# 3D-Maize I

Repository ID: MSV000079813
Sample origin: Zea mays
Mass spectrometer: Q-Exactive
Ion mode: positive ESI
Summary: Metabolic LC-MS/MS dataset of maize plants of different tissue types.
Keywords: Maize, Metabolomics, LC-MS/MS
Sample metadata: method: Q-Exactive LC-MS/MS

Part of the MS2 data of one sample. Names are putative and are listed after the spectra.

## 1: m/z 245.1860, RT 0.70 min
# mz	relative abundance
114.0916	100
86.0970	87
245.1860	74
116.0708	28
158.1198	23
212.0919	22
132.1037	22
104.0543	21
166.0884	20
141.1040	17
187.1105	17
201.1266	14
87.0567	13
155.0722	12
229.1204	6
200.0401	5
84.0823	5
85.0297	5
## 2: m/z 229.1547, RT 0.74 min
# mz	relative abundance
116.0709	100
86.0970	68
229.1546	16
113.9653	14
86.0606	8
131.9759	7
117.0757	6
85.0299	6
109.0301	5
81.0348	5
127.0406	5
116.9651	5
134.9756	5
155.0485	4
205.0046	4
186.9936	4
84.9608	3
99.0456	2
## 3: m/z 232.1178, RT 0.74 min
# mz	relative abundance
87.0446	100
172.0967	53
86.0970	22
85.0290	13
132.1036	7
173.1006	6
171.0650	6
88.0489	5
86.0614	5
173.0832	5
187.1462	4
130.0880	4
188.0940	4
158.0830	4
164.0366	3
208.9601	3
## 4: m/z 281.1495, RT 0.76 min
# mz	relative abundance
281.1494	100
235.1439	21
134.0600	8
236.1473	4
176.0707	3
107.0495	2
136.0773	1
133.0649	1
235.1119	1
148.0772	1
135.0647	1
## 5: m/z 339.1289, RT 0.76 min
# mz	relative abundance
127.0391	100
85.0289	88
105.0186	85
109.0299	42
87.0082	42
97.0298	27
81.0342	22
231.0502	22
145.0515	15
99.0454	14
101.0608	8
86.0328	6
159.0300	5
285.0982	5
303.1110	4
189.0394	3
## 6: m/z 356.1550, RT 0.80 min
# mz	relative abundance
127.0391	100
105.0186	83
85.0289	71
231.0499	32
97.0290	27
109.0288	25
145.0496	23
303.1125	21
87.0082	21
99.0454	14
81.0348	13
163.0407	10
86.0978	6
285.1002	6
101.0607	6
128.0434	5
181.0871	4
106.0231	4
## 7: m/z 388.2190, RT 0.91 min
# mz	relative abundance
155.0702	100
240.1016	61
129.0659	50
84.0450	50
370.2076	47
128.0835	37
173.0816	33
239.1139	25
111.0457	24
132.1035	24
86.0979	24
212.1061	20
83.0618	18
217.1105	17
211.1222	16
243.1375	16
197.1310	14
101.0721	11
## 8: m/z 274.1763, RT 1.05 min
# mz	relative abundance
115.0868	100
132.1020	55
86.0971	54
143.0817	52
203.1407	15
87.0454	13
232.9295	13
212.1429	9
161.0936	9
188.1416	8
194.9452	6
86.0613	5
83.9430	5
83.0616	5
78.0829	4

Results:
1 (245.1860): C12H25N2O3+; most likely C12H24N2O3 as [M+H]+. No structure assigned. Class: Carboxylic acids and derivatives.
Fragment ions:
86.0970 C5H12N+
114.0916 C6H12NO+
116.0708 C5H10NO2+
245.1860 C12H25N2O3+ (precursor)
Ranked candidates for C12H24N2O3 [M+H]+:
2-(6-aminohexanoylamino)-4-methylpentanoic acid, CC(C)CC(NC(=O)CCCCCN)C(=O)O (0.13)
something else (0.87)
2 (229.1547): C11H21N2O3+; most likely C11H20N2O3 as [M+H]+. No structure assigned. Class: Carboxylic acids and derivatives.
Fragment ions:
86.0606 C4H8NO+
86.0970 C5H12N+
116.0709 C5H10NO2+
229.1546 C11H21N2O3+ (precursor)
Ranked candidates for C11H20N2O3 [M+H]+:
H-Ile-Pro-OH, CCC(C)C(N)C(=O)N1CCCC1C(=O)O (0.20)
Leucylproline, CC(C)CC(N)C(=O)N1CCCC1C(=O)O (0.09)
something else (0.71)
3 (232.1178): C10H18NO5+; most likely C10H17NO5 as [M+H]+. No structure assigned. Class: Carboxylic acids and derivatives.
Fragment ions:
85.0290 C4H5O2+
86.0970 C5H12N+
87.0446 C4H7O2+
171.0650 C8H11O4+ (loss of C2H7NO)
172.0967 C8H14NO3+ (loss of C2H4O2)
Ranked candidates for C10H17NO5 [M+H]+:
2-[acetyl(2-acetyloxyethyl)amino]ethyl acetate, CC(=O)OCCN(CCOC(C)=O)C(C)=O (0.51)
something else (0.49)
4 (281.1495): Tentative composition C14H21N2O4+. Class: Carboxylic acids and derivatives.
Fragment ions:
107.0495 C7H7O+
133.0649 C9H9O+
134.0600 C8H8NO+
176.0707 C10H10NO2+
235.1439 C13H19N2O2+ (loss of CH2O2)
281.1494 C14H21N2O4+ (precursor)
Ranked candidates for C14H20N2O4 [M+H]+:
CCC(C)C(N=Cc1c(CO)cnc(C)c1O)C(=O)O (0.17)
Val-Tyr, CC(C)C(N)C(=O)NC(Cc1ccc(O)cc1)C(=O)O (0.03)
something else (0.80)
5 (339.1289): C13H23O10+; most likely C13H22O10 as [M+H]+. No structure assigned.
Fragment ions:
81.0342 C5H5O+
85.0289 C4H5O2+
87.0082 C3H3O3+
101.0608 C5H9O2+
105.0186 C3H5O4+
127.0391 C6H7O3+
159.0300 C6H7O5+
285.0982 C13H17O7+ (loss of 3 H2O)
6 (356.1550): C13H26NO10+; most likely C13H22O10 as [M+NH4]+. No structure assigned.
Fragment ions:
85.0289 C4H5O2+
87.0082 C3H3O3+
97.0290 C5H5O2+
101.0607 C5H9O2+
105.0186 C3H5O4+
109.0288 C6H5O2+
127.0391 C6H7O3+
145.0496 C6H9O4+
181.0871 C10H13O3+
7 (388.2190): C16H30N5O6+; most likely C16H29N5O6 as [M+H]+. No structure assigned.
Fragment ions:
84.0450 C4H6NO+
101.0721 C4H9N2O+
129.0659 C5H9N2O2+
155.0702 C8H11O3+
173.0816 C8H13O4+
212.1061 C12H12N4+•
217.1105 C13H15NO2+•
239.1139 C10H15N4O3+
243.1375 C14H17N3O+•
Ranked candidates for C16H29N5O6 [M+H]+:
Gln-Gln-Leu, CC(C)CC(NC(=O)C(CCC(N)=O)NC(=O)C(N)CCC(N)=O)C(=O)O (0.28)
Gln-Gln-Ile, CCC(C)C(NC(=O)C(CCC(N)=O)NC(=O)C(N)CCC(N)=O)C(=O)O (0.15)
something else (0.57)
8 (274.1763): C12H24N3O4+; most likely C12H23N3O4 as [M+H]+. No structure assigned.
Fragment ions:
83.0616 C4H7N2+
86.0971 C5H12N+
115.0868 C5H11N2O+
132.1020 C6H14NO2+
143.0817 C6H11N2O2+
Ranked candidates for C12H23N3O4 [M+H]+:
Ala-Ala-Leu, CC(C)CC(NC(=O)C(C)NC(=O)C(C)N)C(=O)O (0.19)
Ala-Ala-Ile, CCC(C)C(NC(=O)C(C)NC(=O)C(C)N)C(=O)O (0.14)
something else (0.67)
